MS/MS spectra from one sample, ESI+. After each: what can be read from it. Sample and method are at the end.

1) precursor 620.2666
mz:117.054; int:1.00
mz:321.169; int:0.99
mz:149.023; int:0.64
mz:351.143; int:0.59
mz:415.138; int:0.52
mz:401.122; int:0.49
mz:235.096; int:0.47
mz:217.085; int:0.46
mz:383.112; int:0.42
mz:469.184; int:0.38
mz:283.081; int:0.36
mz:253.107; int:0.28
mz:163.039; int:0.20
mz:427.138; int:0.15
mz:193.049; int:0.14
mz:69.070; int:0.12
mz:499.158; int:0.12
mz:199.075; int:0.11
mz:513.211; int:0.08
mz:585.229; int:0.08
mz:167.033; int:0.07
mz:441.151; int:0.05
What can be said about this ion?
Ion C31H42NO12+, likely [M+NH4]+ of C31H38O12; structure open. Confidence 0.96. tR 1100 s.
Assigned peaks: 585.229 = C31H37O11+ | 513.211 = C28H33O9+ | 469.184 = C26H29O8+ | 427.138 = C23H23O8+ | 415.138 = C22H23O8+ | 401.122 = C21H21O8+ | 383.112 = C21H19O7+ | 351.143 = C18H23O7+ | 321.169 = C18H25O5+ | 283.081 = C13H15O7+ | 253.107 = C13H17O5+ | 235.096 = C13H15O4+ | 217.085 = C13H13O3+ | 199.075 = C13H11O2+ | 193.049 = C10H9O4+ | 167.033 = C8H7O4+ | 163.039 = C9H7O3+ | 149.023 = C8H5O3+ | 117.054 = C5H9O3+ | 69.070 = C5H9+

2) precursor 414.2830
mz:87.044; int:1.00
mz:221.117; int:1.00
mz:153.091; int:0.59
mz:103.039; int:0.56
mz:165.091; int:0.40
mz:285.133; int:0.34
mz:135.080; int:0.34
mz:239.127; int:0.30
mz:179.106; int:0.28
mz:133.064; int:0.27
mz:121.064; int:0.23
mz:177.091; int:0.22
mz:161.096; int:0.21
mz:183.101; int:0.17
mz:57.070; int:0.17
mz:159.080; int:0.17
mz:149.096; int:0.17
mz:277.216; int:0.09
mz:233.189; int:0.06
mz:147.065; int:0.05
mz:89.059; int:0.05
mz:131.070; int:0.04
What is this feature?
Ion formula C22H40NO6+; adduct and structure open. Confidence 0.93. tR 1112 s.
Assigned peaks: 285.133 = C14H21O6+ | 277.216 = C18H29O2+ | 239.127 = C13H19O4+ | 233.189 = C16H25O+ | 221.117 = C13H17O3+ | 183.101 = C10H15O3+ | 179.106 = C11H15O2+ | 177.091 = C11H13O2+ | 165.091 = C10H13O2+ | 161.096 = C11H13O+ | 159.080 = C11H11O+ | 153.091 = C9H13O2+ | 149.096 = C10H13O+ | 147.065 = C6H11O4+ | 135.080 = C9H11O+ | 133.064 = C9H9O+ | 131.070 = C6H11O3+ | 121.064 = C8H9O+ | 103.039 = C4H7O3+ | 87.044 = C4H7O2+ | 57.070 = C4H9+

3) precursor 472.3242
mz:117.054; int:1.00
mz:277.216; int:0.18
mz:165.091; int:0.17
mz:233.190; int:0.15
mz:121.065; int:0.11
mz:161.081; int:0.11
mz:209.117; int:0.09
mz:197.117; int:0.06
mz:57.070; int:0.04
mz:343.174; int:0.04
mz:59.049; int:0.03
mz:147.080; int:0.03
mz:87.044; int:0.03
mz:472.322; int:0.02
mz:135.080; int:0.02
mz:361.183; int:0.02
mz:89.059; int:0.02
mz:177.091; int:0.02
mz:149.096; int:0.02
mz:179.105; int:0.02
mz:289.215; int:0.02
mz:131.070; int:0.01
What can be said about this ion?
Ion C25H46NO7+, likely [M+NH4]+ of C25H42O7; structure open. Likely class: Benzene and substituted derivatives. Confidence 0.99. tR 1172 s.
Structure candidates for C25H42O7 [M+NH4]+, most likely first: 21% COC(=O)COCCOCCOCCOCCOc1ccc(C(C)(C)CC(C)(C)C)cc1 (in silico) | 4% CCCCCCCCc1ccc(OCCOCCOCCOCCOCC(=O)OC)cc1 | 75% other
Assigned peaks: 472.322 = C25H46NO7+ precursor | 277.216 = C18H29O2+ | 233.190 = C16H25O+ | 209.117 = C12H17O3+ | 197.117 = C11H17O3+ | 165.091 = C10H13O2+ | 161.081 = C7H13O4+ | 121.065 = C8H9O+ | 117.054 = C5H9O3+

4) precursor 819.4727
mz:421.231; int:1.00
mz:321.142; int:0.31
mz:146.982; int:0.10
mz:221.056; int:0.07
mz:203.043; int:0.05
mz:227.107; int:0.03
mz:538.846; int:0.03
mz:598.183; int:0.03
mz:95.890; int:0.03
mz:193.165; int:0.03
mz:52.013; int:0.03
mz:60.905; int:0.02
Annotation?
Ion formula C36H78NaO14P2+; adduct and structure open. Likely class: Organic phosphoric acids and derivatives. Confidence 0.99. tR 1117 s.
Assigned peaks: 421.231 = C18H39NaO7P+ | 321.142 = C12H27NaO6P+

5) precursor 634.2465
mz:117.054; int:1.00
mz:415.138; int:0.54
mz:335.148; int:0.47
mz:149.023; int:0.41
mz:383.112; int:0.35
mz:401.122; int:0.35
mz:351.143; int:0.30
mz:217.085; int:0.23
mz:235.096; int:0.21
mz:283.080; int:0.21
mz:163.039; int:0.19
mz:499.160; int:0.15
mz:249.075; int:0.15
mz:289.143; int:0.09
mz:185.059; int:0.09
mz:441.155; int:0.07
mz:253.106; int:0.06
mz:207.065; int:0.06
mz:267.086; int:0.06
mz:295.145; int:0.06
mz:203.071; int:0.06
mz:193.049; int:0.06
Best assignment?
Ion C31H40NO13+, likely [M+NH4]+ of C31H36O13; structure open. Confidence 0.90. tR 1087 s.
Assigned peaks: 499.160 = C26H27O10+ | 415.138 = C22H23O8+ | 401.122 = C21H21O8+ | 383.112 = C21H19O7+ | 351.143 = C18H23O7+ | 335.148 = C18H23O6+ | 289.143 = C17H21O4+ | 283.080 = C13H15O7+ | 267.086 = C13H15O6+ | 253.106 = C13H17O5+ | 249.075 = C13H13O5+ | 235.096 = C13H15O4+ | 217.085 = C13H13O3+ | 207.065 = C11H11O4+ | 203.071 = C12H11O3+ | 193.049 = C10H9O4+ | 185.059 = C12H9O2+ | 163.039 = C9H7O3+ | 149.023 = C8H5O3+ | 117.054 = C5H9O3+

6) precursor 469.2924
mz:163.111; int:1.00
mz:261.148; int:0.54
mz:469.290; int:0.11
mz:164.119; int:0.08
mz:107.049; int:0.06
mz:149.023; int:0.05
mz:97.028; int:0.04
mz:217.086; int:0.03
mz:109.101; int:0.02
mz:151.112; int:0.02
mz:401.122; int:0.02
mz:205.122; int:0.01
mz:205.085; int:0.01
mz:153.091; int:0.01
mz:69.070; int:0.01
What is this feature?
Best ion formula, uncertain: C29H41O5+. Confidence 0.51. tR 1185 s.
Assigned peaks: 469.290 = C29H41O5+ precursor | 261.148 = C16H21O3+ | 163.111 = C11H15O+ | 149.023 = C8H5O3+ | 107.049 = C7H7O+ | 97.028 = C5H5O2+

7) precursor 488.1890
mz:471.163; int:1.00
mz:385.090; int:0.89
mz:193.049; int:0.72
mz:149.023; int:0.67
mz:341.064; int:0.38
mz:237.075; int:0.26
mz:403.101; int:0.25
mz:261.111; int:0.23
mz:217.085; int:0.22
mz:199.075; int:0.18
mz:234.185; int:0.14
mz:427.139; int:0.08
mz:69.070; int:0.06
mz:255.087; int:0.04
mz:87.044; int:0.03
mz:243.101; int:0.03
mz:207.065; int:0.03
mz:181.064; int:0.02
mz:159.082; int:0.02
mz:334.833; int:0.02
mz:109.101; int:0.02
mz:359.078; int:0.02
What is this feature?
Ion C25H30NO9+, likely [M+NH4]+ of C25H26O9; structure open. Confidence 0.95. tR 1068 s.
Assigned peaks: 471.163 = C25H27O9+ | 427.139 = C23H23O8+ | 403.101 = C20H19O9+ | 385.090 = C20H17O8+ | 341.064 = C18H13O7+ | 261.111 = C15H17O4+ | 237.075 = C12H13O5+ | 234.185 = C15H24NO+ | 217.085 = C13H13O3+ | 199.075 = C13H11O2+ | 193.049 = C10H9O4+ | 149.023 = C8H5O3+ | 69.070 = C5H9+

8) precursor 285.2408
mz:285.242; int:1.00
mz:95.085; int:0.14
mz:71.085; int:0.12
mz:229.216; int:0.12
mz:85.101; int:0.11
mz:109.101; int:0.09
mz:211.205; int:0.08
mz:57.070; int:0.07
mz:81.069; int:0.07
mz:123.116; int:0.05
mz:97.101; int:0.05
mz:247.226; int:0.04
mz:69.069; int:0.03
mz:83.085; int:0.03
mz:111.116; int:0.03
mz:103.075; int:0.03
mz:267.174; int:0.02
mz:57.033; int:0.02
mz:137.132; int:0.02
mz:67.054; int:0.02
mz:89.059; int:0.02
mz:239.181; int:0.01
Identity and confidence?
Ion formula C17H33O3+; adduct and structure open. Confidence 1.00. tR 1052 s.
Assigned peaks: 285.242 = C17H33O3+ precursor | 247.226 = C14H31O3+ | 229.216 = C14H29O2+ | 211.205 = C14H27O+ | 137.132 = C10H17+ | 123.116 = C9H15+ | 111.116 = C8H15+ | 109.101 = C8H13+ | 103.075 = C5H11O2+ | 97.101 = C7H13+ | 95.085 = C7H11+ | 85.101 = C6H13+ | 83.085 = C6H11+ | 81.069 = C6H9+ | 71.085 = C5H11+ | 69.069 = C5H9+ | 67.054 = C5H7+ | 57.070 = C4H9+ | 57.033 = C3H5O+

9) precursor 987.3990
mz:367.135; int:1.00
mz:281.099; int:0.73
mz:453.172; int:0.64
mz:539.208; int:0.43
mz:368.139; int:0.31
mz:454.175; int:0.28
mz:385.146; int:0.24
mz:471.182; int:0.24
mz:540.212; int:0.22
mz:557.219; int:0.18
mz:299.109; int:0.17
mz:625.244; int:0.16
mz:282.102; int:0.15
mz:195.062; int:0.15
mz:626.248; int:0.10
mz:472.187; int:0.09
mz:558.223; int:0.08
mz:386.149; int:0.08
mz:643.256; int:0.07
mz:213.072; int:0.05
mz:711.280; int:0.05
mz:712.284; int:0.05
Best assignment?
Ion C44H68NaO23+, likely [M+Na]+ of C44H68O23; structure open. Confidence 0.93. tR 1072 s.
Structure candidates for C44H68O23 [M+Na]+, most likely first: 22% CC(O)CC(=O)OC(C)CC(=O)OC(C)CC(=O)OC(C)CC(=O)OC(C)CC(=O)OC(C)CC(=O)OC(C)CC(=O)OC(C)CC(=O)OC(C)CC(=O)OC(C)CC(=O)OC(C)CC(=O)O (in silico) | 78% other
Assigned peaks: 711.280 = C32H48NaO16+ | 625.244 = C28H42NaO14+ | 557.219 = C24H38NaO13+ | 471.182 = C20H32NaO11+ | 453.172 = C20H30NaO10+ | 385.146 = C16H26NaO9+ | 367.135 = C16H24NaO8+ | 299.109 = C12H20NaO7+ | 281.099 = C12H18NaO6+ | 213.072 = C8H14NaO5+ | 195.062 = C8H12NaO4+

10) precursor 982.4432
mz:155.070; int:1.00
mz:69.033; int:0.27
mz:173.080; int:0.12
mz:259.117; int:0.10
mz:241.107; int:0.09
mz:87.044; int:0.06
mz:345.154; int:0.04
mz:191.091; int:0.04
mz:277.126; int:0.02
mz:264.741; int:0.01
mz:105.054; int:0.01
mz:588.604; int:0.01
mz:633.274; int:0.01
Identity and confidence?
Ion C44H72NO23+, likely [M+NH4]+ of C44H68O23; structure open. Confidence 0.90. tR 1074 s.
Structure candidates for C44H68O23 [M+NH4]+, most likely first: 19% CC(O)CC(=O)OC(C)CC(=O)OC(C)CC(=O)OC(C)CC(=O)OC(C)CC(=O)OC(C)CC(=O)OC(C)CC(=O)OC(C)CC(=O)OC(C)CC(=O)OC(C)CC(=O)OC(C)CC(=O)O (in silico) | 81% other
Assigned peaks: 345.154 = C16H25O8+ | 259.117 = C12H19O6+ | 241.107 = C12H17O5+ | 191.091 = C8H15O5+ | 173.080 = C8H13O4+ | 155.070 = C8H11O3+ | 87.044 = C4H7O2+ | 69.033 = C4H5O+

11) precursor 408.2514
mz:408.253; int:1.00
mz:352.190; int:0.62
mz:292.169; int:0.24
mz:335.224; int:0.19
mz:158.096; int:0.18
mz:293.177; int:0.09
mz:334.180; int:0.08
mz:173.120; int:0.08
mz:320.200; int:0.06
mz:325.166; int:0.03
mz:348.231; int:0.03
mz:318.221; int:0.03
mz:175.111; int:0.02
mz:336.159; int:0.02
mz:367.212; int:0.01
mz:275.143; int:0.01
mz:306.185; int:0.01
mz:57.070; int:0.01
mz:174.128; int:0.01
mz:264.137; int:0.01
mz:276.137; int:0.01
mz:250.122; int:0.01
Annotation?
Ion formula C26H34NO3+; adduct and structure open. Confidence 1.00. tR 1103 s.
Assigned peaks: 408.253 = C26H34NO3+ precursor | 352.190 = C22H26NO3+ | 348.231 = C24H30NO+ | 335.224 = C23H29NO+• | 334.180 = C22H24NO2+ | 320.200 = C22H26NO+ | 318.221 = C23H28N+ | 293.177 = C20H23NO+• | 292.169 = C20H22NO+ | 173.120 = C12H15N+• | 158.096 = C11H12N+

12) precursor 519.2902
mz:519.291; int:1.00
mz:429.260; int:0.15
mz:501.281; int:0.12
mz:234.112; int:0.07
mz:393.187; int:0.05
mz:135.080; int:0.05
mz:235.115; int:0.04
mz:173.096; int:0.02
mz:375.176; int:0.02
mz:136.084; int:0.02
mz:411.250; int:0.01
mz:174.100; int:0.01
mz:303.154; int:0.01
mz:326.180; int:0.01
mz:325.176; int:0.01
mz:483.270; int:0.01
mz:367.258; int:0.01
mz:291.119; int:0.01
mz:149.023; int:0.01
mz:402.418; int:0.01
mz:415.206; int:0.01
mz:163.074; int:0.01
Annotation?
Ion C27H44NaO8+, likely [M+Na]+ of C27H44O8; structure open. Confidence 0.96. tR 1086 s.
Assigned peaks: 519.291 = C27H44NaO8+ precursor | 501.281 = C27H42NaO7+ | 429.260 = C24H38NaO5+ | 411.250 = C24H36NaO4+ | 393.187 = C19H30NaO7+ | 375.176 = C19H28NaO6+ | 325.176 = C19H26NaO3+ | 291.119 = C14H20NaO5+ | 173.096 = C12H13O+ | 149.023 = C8H5O3+ | 135.080 = C9H11O+

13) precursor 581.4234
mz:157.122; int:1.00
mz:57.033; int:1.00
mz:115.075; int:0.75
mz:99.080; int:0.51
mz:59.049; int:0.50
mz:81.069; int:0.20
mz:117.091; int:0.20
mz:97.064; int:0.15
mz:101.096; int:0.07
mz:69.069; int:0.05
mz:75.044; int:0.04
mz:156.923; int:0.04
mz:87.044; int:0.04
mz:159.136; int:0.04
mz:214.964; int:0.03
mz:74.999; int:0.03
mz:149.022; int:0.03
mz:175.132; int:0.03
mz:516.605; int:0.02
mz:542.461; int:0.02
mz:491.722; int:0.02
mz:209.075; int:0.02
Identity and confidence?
Ion formula C30H61O10+; adduct and structure open. Likely class: Organooxygen compounds. Confidence 0.96. tR 1099 s.
Assigned peaks: 157.122 = C9H17O2+ | 117.091 = C6H13O2+ | 115.075 = C6H11O2+ | 101.096 = C6H13O+ | 99.080 = C6H11O+ | 97.064 = C6H9O+ | 81.069 = C6H9+ | 69.069 = C5H9+ | 59.049 = C3H7O+ | 57.033 = C3H5O+

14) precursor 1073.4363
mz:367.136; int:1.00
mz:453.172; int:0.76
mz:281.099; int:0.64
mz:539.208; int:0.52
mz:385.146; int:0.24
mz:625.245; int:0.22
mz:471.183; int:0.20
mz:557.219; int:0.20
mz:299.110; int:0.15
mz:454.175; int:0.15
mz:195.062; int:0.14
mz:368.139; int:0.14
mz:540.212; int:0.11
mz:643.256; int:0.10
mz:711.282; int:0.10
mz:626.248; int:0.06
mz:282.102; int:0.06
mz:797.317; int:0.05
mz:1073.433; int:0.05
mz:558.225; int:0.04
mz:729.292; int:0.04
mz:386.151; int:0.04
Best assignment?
Ion C48H74NaO25+, likely [M+Na]+ of C48H74O25; structure open. Confidence 0.91. tR 1095 s.
Structure candidates for C48H74O25 [M+Na]+, most likely first: 22% CC(O)CC(=O)OC(C)CC(=O)OC(C)CC(=O)OC(C)CC(=O)OC(C)CC(=O)OC(C)CC(=O)OC(C)CC(=O)OC(C)CC(=O)OC(C)CC(=O)OC(C)CC(=O)OC(C)CC(=O)OC(C)CC(=O)O (in silico) | 78% other
Assigned peaks: 1073.433 = C48H74NaO25+ precursor | 453.172 = C20H30NaO10+ | 385.146 = C16H26NaO9+ | 367.136 = C16H24NaO8+ | 299.110 = C12H20NaO7+ | 281.099 = C12H18NaO6+ | 195.062 = C8H12NaO4+

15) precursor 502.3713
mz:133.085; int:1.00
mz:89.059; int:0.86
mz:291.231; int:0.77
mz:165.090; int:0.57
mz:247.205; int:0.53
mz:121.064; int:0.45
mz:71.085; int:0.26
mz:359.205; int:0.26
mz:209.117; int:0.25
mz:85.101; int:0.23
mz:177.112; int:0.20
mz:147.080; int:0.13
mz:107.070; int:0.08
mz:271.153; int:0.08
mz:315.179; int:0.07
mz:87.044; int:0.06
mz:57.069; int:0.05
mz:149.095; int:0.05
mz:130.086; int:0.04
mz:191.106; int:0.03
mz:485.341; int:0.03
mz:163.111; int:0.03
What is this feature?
Ion formula C27H52NO7+; adduct and structure open. Confidence 1.00. tR 1153 s.
Assigned peaks: 359.205 = C18H31O7+ | 315.179 = C16H27O6+ | 271.153 = C14H23O5+ | 247.205 = C17H27O+ | 209.117 = C12H17O3+ | 165.090 = C10H13O2+ | 149.095 = C10H13O+ | 147.080 = C10H11O+ | 121.064 = C8H9O+ | 107.070 = C4H11O3+ | 87.044 = C4H7O2+ | 85.101 = C6H13+ | 71.085 = C5H11+ | 57.069 = C4H9+

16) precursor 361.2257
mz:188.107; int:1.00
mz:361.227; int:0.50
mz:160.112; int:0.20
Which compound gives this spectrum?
Ion C24H29N2O+, likely [M+H]+ of C24H28N2O; structure open. Confidence 0.96. tR 1148 s.
Structure candidates for C24H28N2O [M+H]+, most likely first: 26% CN1C(=CC2C(=O)C(C)(C)c3ccccc3N2C)C(C)(C)c2ccccc21 | 11% CN1C2=CC3(OC2C(C)(C)c2ccccc21)N(C)c1ccccc1C3(C)C | 5% CN(C)c1ccc(C=C2CCCC(=Cc3ccc(N(C)C)cc3)C2=O)cc1 | 58% other
Assigned peaks: 361.227 = C24H29N2O+ precursor | 188.107 = C12H14NO+ | 160.112 = C11H14N+

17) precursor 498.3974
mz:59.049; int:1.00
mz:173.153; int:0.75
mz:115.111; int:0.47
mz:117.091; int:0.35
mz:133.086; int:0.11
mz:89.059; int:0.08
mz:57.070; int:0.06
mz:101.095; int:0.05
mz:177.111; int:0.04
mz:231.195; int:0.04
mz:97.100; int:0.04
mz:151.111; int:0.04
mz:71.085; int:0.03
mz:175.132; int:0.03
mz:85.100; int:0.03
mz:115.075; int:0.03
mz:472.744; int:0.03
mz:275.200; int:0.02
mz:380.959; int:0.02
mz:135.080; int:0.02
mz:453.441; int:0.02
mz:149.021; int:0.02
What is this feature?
Ion C25H56NO8+, likely [M+NH4]+ of C25H52O8; structure open. Likely class: Organooxygen compounds. Confidence 0.95. tR 1102 s.
Structure candidates for C25H52O8 [M+NH4]+, most likely first: 36% CCCCOCC(C)OCC(C)OCC(C)OCC(C)OCC(C)OCC(C)OCC(C)O | 7% CCCCOC(C)COC(C)COC(C)COC(C)COC(C)COC(C)COC(C)CO | 5% CCC(C)OCC(C)OCC(C)OCC(C)OCC(C)OCC(C)OCC(C)OCC(C)O | 4% CC(C)COC(C)COC(C)COC(C)COC(C)COC(C)COC(C)COC(C)CO | 48% other
Assigned peaks: 177.111 = C8H17O4+ | 173.153 = C10H21O2+ | 133.086 = C6H13O3+ | 117.091 = C6H13O2+ | 115.111 = C7H15O+ | 101.095 = C6H13O+ | 89.059 = C4H9O2+ | 59.049 = C3H7O+ | 57.070 = C4H9+

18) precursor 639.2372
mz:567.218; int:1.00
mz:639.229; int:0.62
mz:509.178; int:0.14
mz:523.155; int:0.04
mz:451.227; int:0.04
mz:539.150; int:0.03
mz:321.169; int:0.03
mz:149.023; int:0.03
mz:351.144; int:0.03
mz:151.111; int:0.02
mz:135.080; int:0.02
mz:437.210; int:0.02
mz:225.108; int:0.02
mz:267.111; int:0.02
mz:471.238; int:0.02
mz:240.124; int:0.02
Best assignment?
No confident match or formula. tR 1089 s.

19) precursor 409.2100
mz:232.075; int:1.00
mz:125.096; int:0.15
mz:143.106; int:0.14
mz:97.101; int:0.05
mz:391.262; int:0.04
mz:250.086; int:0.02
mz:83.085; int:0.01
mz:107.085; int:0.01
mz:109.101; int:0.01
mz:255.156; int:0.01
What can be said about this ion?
Ion C24H29N2O4+, likely [M+NH4]+ of C24H25NO4; structure open. Confidence 0.95. tR 1063 s.
Assigned peaks: 232.075 = C16H10NO+ | 143.106 = C8H15O2+ | 125.096 = C8H13O+ | 97.101 = C7H13+

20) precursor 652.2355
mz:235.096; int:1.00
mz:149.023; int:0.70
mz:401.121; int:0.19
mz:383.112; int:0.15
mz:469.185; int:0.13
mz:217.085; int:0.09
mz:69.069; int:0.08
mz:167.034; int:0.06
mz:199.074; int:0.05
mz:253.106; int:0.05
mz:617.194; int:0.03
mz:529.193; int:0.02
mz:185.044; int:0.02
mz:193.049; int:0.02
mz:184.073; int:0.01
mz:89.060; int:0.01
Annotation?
Ion C34H38NO12+, likely [M+NH4]+ of C34H34O12; structure open. Confidence 0.99. tR 1102 s.
Assigned peaks: 469.185 = C26H29O8+ | 401.121 = C21H21O8+ | 383.112 = C21H19O7+ | 253.106 = C13H17O5+ | 235.096 = C13H15O4+ | 217.085 = C13H13O3+ | 199.074 = C13H11O2+ | 167.034 = C8H7O4+ | 149.023 = C8H5O3+ | 69.069 = C5H9+

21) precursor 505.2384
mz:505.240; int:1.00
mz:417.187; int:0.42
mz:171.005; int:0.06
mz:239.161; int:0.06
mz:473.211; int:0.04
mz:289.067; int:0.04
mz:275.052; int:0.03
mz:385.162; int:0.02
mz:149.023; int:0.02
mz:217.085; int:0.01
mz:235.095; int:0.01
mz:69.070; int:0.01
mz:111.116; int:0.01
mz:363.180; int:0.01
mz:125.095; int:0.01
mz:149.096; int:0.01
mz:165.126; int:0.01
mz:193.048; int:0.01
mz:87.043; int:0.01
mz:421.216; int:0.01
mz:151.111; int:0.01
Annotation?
Ion C25H38NaO9+, likely [M+Na]+ of C25H38O9; structure open. Likely class: Benzene and substituted derivatives. Confidence 0.97. tR 1123 s.
Assigned peaks: 505.240 = C25H38NaO9+ precursor | 417.187 = C21H30NaO7+ | 289.067 = C13H14NaO6+ | 275.052 = C12H12NaO6+ | 239.161 = C12H24NaO3+ | 149.023 = C8H5O3+

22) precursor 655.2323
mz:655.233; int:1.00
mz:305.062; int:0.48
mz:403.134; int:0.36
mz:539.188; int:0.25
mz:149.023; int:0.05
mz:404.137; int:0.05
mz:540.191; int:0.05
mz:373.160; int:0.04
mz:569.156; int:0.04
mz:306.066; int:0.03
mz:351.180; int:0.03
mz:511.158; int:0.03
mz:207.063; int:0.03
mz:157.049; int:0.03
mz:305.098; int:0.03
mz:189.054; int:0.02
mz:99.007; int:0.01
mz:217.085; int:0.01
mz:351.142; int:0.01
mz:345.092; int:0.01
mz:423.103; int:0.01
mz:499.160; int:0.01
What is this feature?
Ion C32H40NaO13+, likely [M+Na]+ of C32H40O13; structure open. Confidence 0.97. tR 1077 s.
Assigned peaks: 655.233 = C32H40NaO13+ precursor | 403.134 = C19H24NaO8+ | 373.160 = C19H26NaO6+ | 351.180 = C19H27O6+ | 305.098 = C14H18NaO6+ | 305.062 = C13H14NaO7+ | 157.049 = C7H9O4+ | 149.023 = C8H5O3+

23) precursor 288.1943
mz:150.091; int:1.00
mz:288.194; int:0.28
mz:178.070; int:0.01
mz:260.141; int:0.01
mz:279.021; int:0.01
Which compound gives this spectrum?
Ion formula C18H26NO2+; adduct and structure open. Confidence 0.98. tR 1161 s.
Assigned peaks: 288.194 = C18H26NO2+ precursor | 150.091 = C9H12NO+

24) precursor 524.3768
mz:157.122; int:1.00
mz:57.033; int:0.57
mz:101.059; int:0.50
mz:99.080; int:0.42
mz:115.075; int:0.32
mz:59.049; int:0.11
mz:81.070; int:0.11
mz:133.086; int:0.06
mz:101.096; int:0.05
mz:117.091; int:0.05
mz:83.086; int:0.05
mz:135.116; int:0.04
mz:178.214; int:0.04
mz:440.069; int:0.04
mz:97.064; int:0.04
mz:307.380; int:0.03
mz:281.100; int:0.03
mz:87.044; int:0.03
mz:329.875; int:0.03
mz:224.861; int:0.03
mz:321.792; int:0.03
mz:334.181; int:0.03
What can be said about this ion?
Ion C26H54NO9+, likely [M+NH4]+ of C26H50O9; structure open. Confidence 0.94. tR 1128 s.
Structure candidates for C26H50O9 [M+NH4]+, most likely first: 11% C=CCOCC(C)OCC(C)OCC(C)OCC(C)OCC(C)OCC(C)OCC(C)OC(C)=O | 89% other
Assigned peaks: 157.122 = C9H17O2+ | 135.116 = C10H15+ | 133.086 = C6H13O3+ | 117.091 = C6H13O2+ | 115.075 = C6H11O2+ | 101.096 = C6H13O+ | 101.059 = C5H9O2+ | 99.080 = C6H11O+ | 83.086 = C6H11+ | 81.070 = C6H9+ | 59.049 = C3H7O+ | 57.033 = C3H5O+

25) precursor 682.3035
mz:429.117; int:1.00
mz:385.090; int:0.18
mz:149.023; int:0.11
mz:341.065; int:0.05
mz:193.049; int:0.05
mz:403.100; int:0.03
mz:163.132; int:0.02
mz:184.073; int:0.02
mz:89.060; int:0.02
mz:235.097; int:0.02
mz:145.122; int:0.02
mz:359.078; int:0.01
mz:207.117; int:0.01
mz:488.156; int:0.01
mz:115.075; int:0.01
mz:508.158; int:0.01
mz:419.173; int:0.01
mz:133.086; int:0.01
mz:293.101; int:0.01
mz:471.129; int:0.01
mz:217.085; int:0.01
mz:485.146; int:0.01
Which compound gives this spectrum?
Unknown. tR 1047 s.

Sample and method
Source given for the study: environmental samples
Acquired on: LTQ Orbitrap Elite
Preparation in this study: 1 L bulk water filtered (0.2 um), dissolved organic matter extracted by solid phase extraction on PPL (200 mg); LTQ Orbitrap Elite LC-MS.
Material: bulk seawater dissolved organic matter
Extract: solid phase extraction, PPL 200 mg
Title: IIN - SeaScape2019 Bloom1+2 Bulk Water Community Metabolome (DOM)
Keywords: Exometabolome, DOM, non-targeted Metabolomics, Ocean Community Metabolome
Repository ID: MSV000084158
